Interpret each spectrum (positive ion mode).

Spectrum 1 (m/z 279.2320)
55.0549 6 = C4H7+ / 67.0549 78 = C5H7+ / 69.0705 10 = C5H9+ / 79.0548 6 = C6H7+ / 81.0704 100 = C6H9+ / 83.0861 6 = C6H11+ / 93.0703 9 = C7H9+ / 95.0859 90 = C7H11+ / 107.0857 7 = C8H11+ / 109.1014 30 = C8H13+ / 121.1013 8 / 123.1170 15 / 131.0854 5 = C10H11+ / 135.1168 6 / 137.1326 8 = C10H17+ / 149.1323 7 = C11H17+ / 173.1326 7
[M+H]+ of FA 18:3, C18H30O2; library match, given at the level the spectrum supports. Compound class: fatty acid. Observed at 343 s.

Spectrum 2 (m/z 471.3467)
64.0493 16 / 81.0703 11 = C6H9+ / 95.0859 18 = C7H11+ / 107.0856 17 = C8H11+ / 109.1012 15 = C8H13+ / 119.0855 15 = C9H11+ / 121.1012 22 / 123.1171 10 / 133.1012 16 / 135.1169 24 / 147.1167 10 / 149.1319 11 = C11H17+ / 159.1165 8 / 161.1322 13 = C12H17+ / 173.1322 13 = C13H17+ / 175.1480 31 = C13H19+ / 177.1635 12 = C13H21+ / 187.1479 10 / 189.1635 53 = C14H21+ / 199.1472 9 / 207.1738 9 / 217.1586 34 = C15H21O+ / 235.1688 33 = C15H23O2+ / 271.2052 19 = C19H27O+ / 407.3310 14 = C29H43O+ / 425.3409 44 = C29H45O2+ / 426.3433 9 / 471.3476 100 = precursor
Level 3: C30H46O4 | [M+H]+ | enoxolone or isomer | CC1(C(=O)O)CCC2(C)CCC3(C)C(=CC(=O)C4C5(C)CCC(O)C(C)(C)C5CCC43C)C2C1 The isomer CC1(C(=O)O)CCC2(C)CCC3(C)C(=C2C1)CC(=O)C1C2(C)CCC(O)C(C)(C)C2CCC13C fits about as well. Class: Lipids and lipid-like molecules > Prenol lipids. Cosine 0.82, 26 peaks. Observed at 345 s.

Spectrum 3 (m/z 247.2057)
69.0705 8 = C5H9+ / 81.0704 15 = C6H9+ / 83.0861 9 / 85.0652 8 / 93.0702 10 / 95.0859 29 = C7H11+ / 105.0701 11 / 107.0858 31 = C8H11+ / 109.1013 20 = C8H13+ / 119.0857 29 = C9H11+ / 121.1013 28 / 123.0805 37 = C8H11O+ / 123.1168 12 / 131.0858 9 / 133.1011 25 / 135.1168 12 / 137.0959 10 / 145.1013 16 / 147.1170 18 / 149.1326 8 = C11H17+ / 159.1168 55 / 163.1480 14 / 173.1324 59 = C13H17+ / 175.1481 71 = C13H19+ / 187.1484 18 = C14H19+ / 201.1644 15 / 229.1950 100 = C17H25+ / 247.2054 65 = precursor
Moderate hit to Acetylcedrene, O=C(C)C1=C(C)C2CC3(C1)C(C)CCC3C2(C)C; C17H26O as [M+H]+. The formula is firmer than the structure. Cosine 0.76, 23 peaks. Observed at 345 s.

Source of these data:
Organism or sample type: Euphorbiaceae
Acquired on: Q-Exactive Plus
Preparation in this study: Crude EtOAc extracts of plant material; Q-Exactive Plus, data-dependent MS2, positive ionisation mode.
Method: Q-Exactive Plus, ddMS2, positive mode
Extract: ethyl acetate
Setting: New Caledonia
Material: plant crude extract
Dataset: New Caledonian Euphorbiaceae part1
Tags: euphorbiaceae, new-caledonia
Repository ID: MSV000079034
